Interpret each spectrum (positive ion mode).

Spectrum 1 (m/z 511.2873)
70.0653   36 = C4H8N+
86.0964   4
108.9357   3
116.0700   14 = C5H10NO2+
141.1026   4
213.1233   100 = C10H17N2O3+
214.1270   4
228.1340   16 = C10H18N3O3+
229.0762   3
299.1706   5 = C13H23N4O4+
497.4183   4
Which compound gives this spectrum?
C23H39N6O7+; most likely C23H38N6O7 as [M+H]+. No structure assigned. Likely class: Polypeptides. (p = 0.99). Retention 107 s.

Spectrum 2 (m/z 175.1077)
72.0810   38 = C4H10N+
84.0445   49 = C4H6NO+
87.0441   21 = C4H7O2+
98.0964   10 = C6H12N+
104.0706   100 = C4H10NO2+
111.0440   6 = C6H7O2+
115.0866   4 = C5H11N2O+
116.0706   21 = C5H10NO2+
118.0862   25 = C5H12NO2+
125.0026   7
129.0181   4
129.1022   30 = C6H13N2O+
130.0501   7 = C5H8NO3+
130.0863   9 = C6H12NO2+
144.0654   11 = C6H10NO3+
151.9377   9
158.0813   8 = C7H12NO3+
175.1074   5 = precursor
Annotation?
C7H15N2O3+; most likely C7H14N2O3 as [M+H]+. No structure assigned. Likely class: Carboxylic acids and derivatives. (p = 0.90). Retention 22 s.

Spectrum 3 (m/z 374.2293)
59.9852   3
70.0657   5 = C4H8N+
72.0814   23 = C4H10N+
84.0451   4
86.0965   100 = C5H12N+
89.0601   8 = C4H9O2+
144.0662   18 = C6H10NO3+
162.0763   51 = C6H12NO4+
185.1648   59 = C10H21N2O+
199.1810   9 = C11H23N2O+
213.1600   16 = C11H21N2O2+
213.1932   4
256.9322   4
261.1447   7 = C11H21N2O5+
312.3194   4
334.0656   4
337.7742   4
What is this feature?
C17H32N3O6+; most likely C17H31N3O6 as [M+H]+. No structure assigned. (p = 0.97). Retention 100 s.

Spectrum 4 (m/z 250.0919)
74.0603   2
98.0601   3
100.0393   2
114.0550   33 = C5H8NO2+
132.0656   2
141.0181   4
143.0339   12 = C6H7O4+
154.0496   4
155.0340   2
157.0496   5 = C7H9O4+
172.0604   26 = C7H10NO4+
173.0444   4
186.0762   2
200.0553   4 = C8H10NO5+
201.0394   5 = C8H9O6+
214.0711   5 = C9H12NO5+
232.0816   100 = C9H14NO6+
233.0849   5
Best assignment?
C9H16NO7+; most likely C9H15NO7 as [M+H]+. No structure assigned. (p = 0.91). Retention 22 s.

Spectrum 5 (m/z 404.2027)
77.0869   4
80.9483   4
84.0444   43 = C4H6NO+
86.0964   84 = C5H12N+
102.0550   18 = C4H8NO2+
116.0705   5 = C5H10NO2+
129.0657   8 = C5H9N2O2+
144.0654   4
146.1176   100 = C7H16NO2+
167.0813   6 = C8H11N2O2+
176.0919   9 = C7H14NO4+
195.0762   19 = C9H11N2O3+
197.1280   4
213.0866   7 = C9H13N2O4+
231.0979   21 = C9H15N2O5+
241.0809   15 = C10H13N2O5+
257.1495   6 = C12H21N2O4+
Annotation?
C17H30N3O8+; most likely C17H29N3O8 as [M+H]+. No structure assigned. Likely class: Polypeptides. (p = 0.99). Retention 113 s.
Possible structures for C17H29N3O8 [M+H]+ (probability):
  COC(=O)C(CC(C)C)NC(=O)C(CCC(=O)O)NC(=O)C(N)CCC(=O)O (in silico): 0.16
  CCC(C)C(NC(=O)C(CCC(=O)O)NC(=O)C(N)CCC(=O)O)C(=O)OC (in silico): 0.04
  none of these: 0.80

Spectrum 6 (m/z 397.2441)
70.0654   59 = C4H8N+
86.0965   11 = C5H12N+
104.1073   2
116.0708   14 = C5H10NO2+
120.0803   3
141.1023   8 = C7H13N2O+
157.1340   3
169.0974   7 = C8H13N2O2+
187.1448   2
213.1234   100 = C10H17N2O3+
214.1271   3
229.1544   7 = C11H21N2O3+
306.8216   2
Best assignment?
C19H33N4O5+; most likely C19H32N4O5 as [M+H]+. No structure assigned. Likely class: Polypeptides. (p = 0.97). Retention 100 s.

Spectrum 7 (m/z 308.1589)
80.9478   9
82.0464   6
87.0440   13 = C4H7O2+
115.0863   13 = C5H11N2O+
119.1022   6
120.0805   100 = C8H10N+
143.0811   6 = C6H11N2O2+
144.0653   32 = C6H10NO3+
161.0918   34 = C6H13N2O3+
166.0862   26 = C9H12NO2+
180.8683   5
306.2606   6
Which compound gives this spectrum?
C15H22N3O4+; most likely C15H21N3O4 as [M+H]+. No structure assigned. (p = 0.95). Retention 88 s.

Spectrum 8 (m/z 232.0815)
70.0654   17 = C4H8N+
72.0810   14 = C4H10N+
84.0445   15 = C4H6NO+
86.0965   23 = C5H12N+
104.0706   26 = C4H10NO2+
114.0550   99 = C5H8NO2+
129.1022   12
143.0339   32 = C6H7O4+
144.0656   12 = C6H10NO3+
152.0707   14 = C8H10NO2+
155.0813   11
162.0761   19 = C6H12NO4+
172.0604   62 = C7H10NO4+
198.0761   13
201.0394   13 = C8H9O6+
214.1190   18
215.1029   19
232.0816   100 = precursor
Which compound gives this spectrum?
Composition C9H14NO6+; not identified further. (p = 1.00). Retention 22 s.

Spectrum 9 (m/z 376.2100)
72.0809   10 = C4H10N+
74.0602   12 = C3H8NO+
80.9478   8
84.0443   6 = C4H6NO+
86.0965   100 = C5H12N+
101.0706   6 = C4H9N2O+
102.0548   9 = C4H8NO2+
116.0706   6 = C5H10NO2+
128.0706   40 = C6H10NO2+
134.0815   29 = C5H12NO3+
144.0651   8 = C6H10NO3+
148.0607   21 = C5H10NO4+
162.0761   38 = C6H12NO4+
187.1443   36 = C9H19N2O2+
201.1227   67 = C9H17N2O3+
215.1391   36 = C10H19N2O3+
243.1347   10 = C11H19N2O4+
247.1022   6
What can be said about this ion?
C16H30N3O7+; most likely C16H29N3O7 as [M+H]+. No structure assigned. Likely class: Polypeptides. (p = 0.98). Retention 83 s.

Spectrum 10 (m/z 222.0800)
56.0500   4
56.9652   6
70.9808   3
73.0288   4 = C3H5O2+
88.0393   18 = C3H6NO2+
88.9910   5
89.0598   2
98.0601   20 = C5H8NO+
107.0014   2
116.0705   4
158.0813   100 = C7H12NO3+
159.0846   2
174.9912   4
180.0693   4
193.0020   10
194.0051   2
211.0125   2
Annotation?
C8H16NO4S+; most likely C8H15NO4S as [M+H]+. No structure assigned. Likely class: Carboxylic acids and derivatives. (p = 0.96). Retention 26 s.

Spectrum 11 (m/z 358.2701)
72.0810   28 = C4H10N+
86.0964   100 = C5H12N+
87.0996   2
132.1018   11 = C6H14NO2+
146.1174   18 = C7H16NO2+
185.1646   42 = C10H21N2O+
198.1849   15 = C12H24NO+
199.1802   22 = C11H23N2O+
213.1595   15 = C11H21N2O2+
227.1755   3
245.1846   4 = C12H25N2O3+
323.0543   3
Annotation?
C18H36N3O4+; most likely C18H35N3O4 as [M+H]+. No structure assigned. Likely class: Polypeptides. (p = 0.97). Retention 150 s.

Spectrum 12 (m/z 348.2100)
50.9737   4
56.0501   5 = C3H6N+
58.0134   4
72.0812   5 = C4H10N+
74.0603   8 = C3H8NO+
86.0964   46 = C5H12N+
87.0997   6
101.0711   19 = C4H9N2O+
116.0712   8 = C5H10NO2+
134.0813   24 = C5H12NO3+
142.1235   7 = C8H16NO+
185.1658   25 = C10H21N2O+
187.1440   100 = C9H19N2O2+
215.1397   21 = C10H19N2O3+
284.3253   5
284.7212   4
Identity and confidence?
C15H30N3O6+; most likely C15H29N3O6 as [M+H]+. No structure assigned. (p = 0.97). Retention 84 s.

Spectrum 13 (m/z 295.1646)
72.0810   26 = C4H10N+
73.0288   2
84.9596   3
87.0440   2
91.0541   4
119.0489   4 = C8H7O+
132.1019   17 = C6H14NO2+
136.0756   100 = C8H10NO+
137.0594   2
137.0794   3
179.0699   4 = C10H11O3+
196.0967   12 = C10H14NO3+
235.1448   4 = C13H19N2O2+
295.1661   4 = precursor
Best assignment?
C15H23N2O4+; most likely C15H22N2O4 as [M+H]+. No structure assigned. Likely class: Carboxylic acids and derivatives. (p = 0.98). Retention 105 s.

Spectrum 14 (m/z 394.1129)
80.9480   6
86.0965   30
89.0597   7 = C4H9O2+
120.0807   22
126.0544   6
150.0268   6
152.0565   23
180.1015   24 = C10H14NO2+
187.1442   20
200.1834   7
269.0451   26 = C15H9O5+
287.0540   9 = C15H11O6+
323.0551   100 = C18H11O6+
324.0571   10
341.0641   24 = C18H13O7+
359.0765   52 = C18H15O8+
What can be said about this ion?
Composition C18H20NO9+; not identified further. Likely class: Depsides and depsidones. (p = 1.00). Retention 146 s.

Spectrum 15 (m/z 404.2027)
51.9149   4
80.9481   6
84.0444   13 = C4H6NO+
86.0964   100 = C5H12N+
102.0545   11 = C4H8NO2+
144.0654   37 = C6H10NO3+
162.0761   39 = C6H12NO4+
162.8736   6
197.8016   5
215.1387   42 = C10H19N2O3+
243.1332   28 = C11H19N2O4+
273.1067   11 = C11H17N2O6+
Best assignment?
C17H30N3O8+; most likely C17H29N3O8 as [M+H]+. No structure assigned. (p = 0.99). Retention 87 s.

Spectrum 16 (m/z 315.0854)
109.0283   5 = C6H5O2+
120.0807   8
121.0843   5
123.0439   9 = C7H7O2+
137.0234   3
149.0596   6 = C9H9O2+
161.0595   5 = C10H9O2+
175.0390   7 = C10H7O3+
193.0494   3
215.0704   6 = C13H11O3+
241.0859   4
243.0649   32 = C14H11O4+
251.0696   3
269.0797   3
279.0645   5 = C17H11O4+
297.0750   100 = C17H13O5+
298.0789   6
315.0857   11 = precursor
What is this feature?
Composition C17H15O6+; not identified further. (p = 0.99). Retention 124 s.

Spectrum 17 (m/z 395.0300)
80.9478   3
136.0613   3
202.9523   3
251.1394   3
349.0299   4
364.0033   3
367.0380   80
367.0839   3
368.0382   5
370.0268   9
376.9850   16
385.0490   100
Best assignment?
Not annotated. Retention 157 s.

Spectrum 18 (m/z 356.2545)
70.0654   87 = C4H8N+
73.0287   11 = C3H5O2+
81.0701   8 = C6H9+
86.0964   21 = C5H12N+
89.0596   19
109.1013   6 = C8H13+
133.0861   7
146.1177   9 = C7H16NO2+
181.0495   8 = C9H9O4+
183.1486   17 = C10H19N2O+
203.0106   7
211.1436   14 = C11H19N2O2+
213.0394   37
231.0054   80
239.0546   13
243.1701   100 = C12H23N2O3+
307.0574   12
356.2558   12 = precursor
Which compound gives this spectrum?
C18H34N3O4+; most likely C18H33N3O4 as [M+H]+. No structure assigned. (p = 0.90). Retention 141 s.
Possible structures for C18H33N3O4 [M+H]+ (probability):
  CCC(C)C(N)C(=O)N1CCCC1C(=O)NC(C(=O)OC)C(C)CC (in silico): 0.08
  CCC(C)C(N)C(=O)N1CCCC1C(=O)NC(CC(C)C)C(=O)OC (in silico): 0.04
  none of these: 0.88

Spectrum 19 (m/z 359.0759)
86.0964   6
89.0596   8
109.0283   5 = C6H5O2+
133.0858   4
167.0338   11 = C8H7O4+
175.0389   21 = C10H7O3+
199.1803   2
215.0337   11 = C12H7O4+
239.0696   3
267.0648   4 = C16H11O4+
295.0592   5 = C17H11O5+
323.0544   100 = C18H11O6+
324.0578   10
341.0655   67 = C18H13O7+
342.0684   5
359.0757   8 = precursor
Best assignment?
Composition C18H15O8+; not identified further. (p = 0.95). Retention 134 s.

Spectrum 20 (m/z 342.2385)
70.0654   100 = C4H8N+
72.0810   10 = C4H10N+
86.0966   9 = C5H12N+
87.0441   14 = C4H7O2+
89.0600   3
120.0809   11 = C8H10N+
146.1181   9 = C7H16NO2+
169.1331   13 = C9H17N2O+
179.0700   2
183.1496   7 = C10H19N2O+
196.0975   6 = C10H14NO3+
197.1281   12 = C10H17N2O2+
211.1450   3
229.1545   31 = C11H21N2O3+
243.1700   64 = C12H23N2O3+
342.2392   18 = precursor
Which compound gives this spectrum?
C17H32N3O4+; most likely C17H31N3O4 as [M+H]+. No structure assigned. (p = 0.98). Retention 127 s.

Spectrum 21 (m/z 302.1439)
57.0340   18 = C3H5O+
75.0443   13 = C3H7O2+
85.0285   4
93.0547   36 = C3H9O3+
97.0284   9 = C5H5O2+
103.0390   100 = C4H7O3+
111.0443   2
115.0389   2
143.0340   3
175.0601   9 = C7H11O5+
217.0707   3
235.0814   14 = C9H15O7+
Which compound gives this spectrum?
C10H24NO9+; most likely C10H20O9 as [M+NH4]+. No structure assigned. (p = 0.99). Retention 18 s.

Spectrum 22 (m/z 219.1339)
60.0449   3 = C2H6NO+
72.0810   11 = C4H10N+
74.0603   24 = C3H8NO+
86.0965   100 = C5H12N+
87.0441   3
87.0997   3
88.0393   4
90.0550   4
102.0549   5 = C4H8NO2+
104.0706   7
118.0863   7 = C5H12NO2+
124.0394   6
130.0498   3 = C5H8NO3+
148.0604   4
159.0765   5
173.1286   5 = C8H17N2O2+
184.0605   4
219.1341   6 = precursor
Best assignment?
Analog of gamma-Glutamyl-2-aminobutyric acid (CCC(NC(=O)CCC(N)C(=O)O)C(=O)O); mass difference -13.9793, +H2 -O. Likely C9H18N2O4, observed as [M+H]+. Suggests a carbonyl reduced to CH2. The formula is firmer than the structure. Retention 22 s.

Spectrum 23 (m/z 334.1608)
60.0447   23 = C2H6NO+
72.0810   67 = C4H10N+
74.0604   23 = C3H8NO+
86.0965   100 = C5H12N+
102.0548   22 = C4H8NO2+
144.0656   34 = C6H10NO3+
147.0760   15 = C5H11N2O3+
148.0605   37 = C5H10NO4+
159.1129   33 = C7H15N2O2+
162.0759   28 = C6H12NO4+
173.1285   91 = C8H17N2O2+
187.1079   29 = C8H15N2O3+
187.1444   42 = C9H19N2O2+
189.0866   37 = C7H13N2O4+
201.1234   86 = C9H17N2O3+
217.0814   27 = C8H13N2O5+
235.0919   26 = C8H15N2O6+
236.1496   24 = C10H22NO5+
Which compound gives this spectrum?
C13H24N3O7+; most likely C13H23N3O7 as [M+H]+. No structure assigned. (p = 0.93). Retention 26 s.

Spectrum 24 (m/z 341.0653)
73.0286   11 = C3H5O2+
80.0544   7
87.0442   5
89.0597   40
102.0676   6
109.0285   13 = C6H5O2+
133.0858   16
167.0340   11 = C8H7O4+
175.0388   18 = C10H7O3+
177.1123   6
215.0338   24 = C12H7O4+
239.0704   7 = C15H11O3+
241.0494   4 = C14H9O4+
267.0652   7 = C16H11O4+
295.0590   9 = C17H11O5+
323.0546   100 = C18H11O6+
324.0561   9
341.0655   51 = precursor
Which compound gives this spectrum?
Composition C18H13O7+; not identified further. (p = 1.00) Possibly an in-source product of scan 19. Retention 134 s.

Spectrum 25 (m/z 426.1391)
167.0342   3
175.0388   11 = C10H7O3+
323.0544   65 = C18H11O6+
324.0587   5
341.0656   100 = C18H13O7+
342.0695   6
359.0761   24 = C18H15O8+
Identity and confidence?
C19H24NO10+; most likely C19H20O10 as [M+NH4]+. No structure assigned. (p = 0.97). Retention 134 s.
Possible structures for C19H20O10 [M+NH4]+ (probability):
  Flavimycin B, COCc1c(O)c(O)c(O)c2c1COC2C1OC(O)c2c(C)c(O)c(O)c(O)c21: 0.36
  none of these: 0.64

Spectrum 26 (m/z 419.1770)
70.0652   3
82.1018   2
86.0966   39 = C5H12N+
132.8954   2
134.0449   11 = C4H8NO4+
141.1019   3
149.0241   2
156.1021   9 = C8H14NO2+
171.1145   2
173.0934   3
182.1732   2
183.1131   5 = C9H15N2O2+
191.0665   15 = C6H11N2O5+
201.1234   100 = C9H17N2O3+
202.1270   4
229.1185   28 = C10H17N2O4+
286.1389   4
354.0102   3
Identity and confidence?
C16H27N4O9+; most likely C16H26N4O9 as [M+H]+. No structure assigned. Likely class: Polypeptides. (p = 0.99). Retention 33 s.
Possible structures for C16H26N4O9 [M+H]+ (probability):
  CC(C)CC(NC(=O)C(N)CC(=O)O)C(=O)NCC(=O)NC(CC(=O)O)C(=O)O (in silico): 0.10
  none of these: 0.90

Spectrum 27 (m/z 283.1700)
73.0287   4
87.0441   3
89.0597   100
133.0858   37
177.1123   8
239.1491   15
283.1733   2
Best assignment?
Not annotated. Retention 84 s.

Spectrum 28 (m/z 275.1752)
60.0449   1 = C2H6NO+
72.0809   6 = C4H10N+
86.0965   21 = C5H12N+
116.0706   3 = C5H10NO2+
117.0655   2 = C4H9N2O2+
122.0964   1 = C8H12N+
124.1119   23 = C8H14N+
130.0501   2
132.1016   4 = C6H14NO2+
141.1385   7 = C8H17N2+
143.1178   6 = C7H15N2O+
144.0656   3
145.0602   2
161.0918   1
162.0759   10
189.1231   3
210.9506   1
275.1750   100 = precursor
Identity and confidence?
C16H23N2O2+; most likely C16H22N2O2 as [M+H]+. No structure assigned. (p = 0.91). Retention 44 s.

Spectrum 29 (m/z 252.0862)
80.9483   6
87.0440   17 = C4H7O2+
120.0808   100 = C8H10N+
121.0842   14
138.0551   12 = C7H8NO2+
163.0759   3
166.0505   10 = C8H8NO3+
180.1018   90 = C10H14NO2+
181.1049   21
188.0708   3
189.0555   7 = C11H9O3+
191.0707   31 = C11H11O3+
191.1176   3
205.0502   3
206.0808   11 = C11H12NO3+
217.0500   11 = C12H9O4+
234.0762   13 = C12H12NO4+
252.0864   48 = precursor
Identity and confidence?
C12H14NO5+; most likely C12H13NO5 as [M+H]+. No structure assigned. Likely class: Carboxylic acids and derivatives. (p = 0.96). Retention 108 s.
Possible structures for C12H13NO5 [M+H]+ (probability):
  n-carboxyacetyl-d-phenylalanine, O=C(O)CC(=O)NC(Cc1ccccc1)C(=O)O: 0.21
  none of these: 0.79

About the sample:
Source given for the study: environmental samples
Acquired on: Q Exactive
Preparation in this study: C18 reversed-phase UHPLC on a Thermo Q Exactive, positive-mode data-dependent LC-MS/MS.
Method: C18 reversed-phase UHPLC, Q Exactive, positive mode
Project: EMP 500 Metabolomics
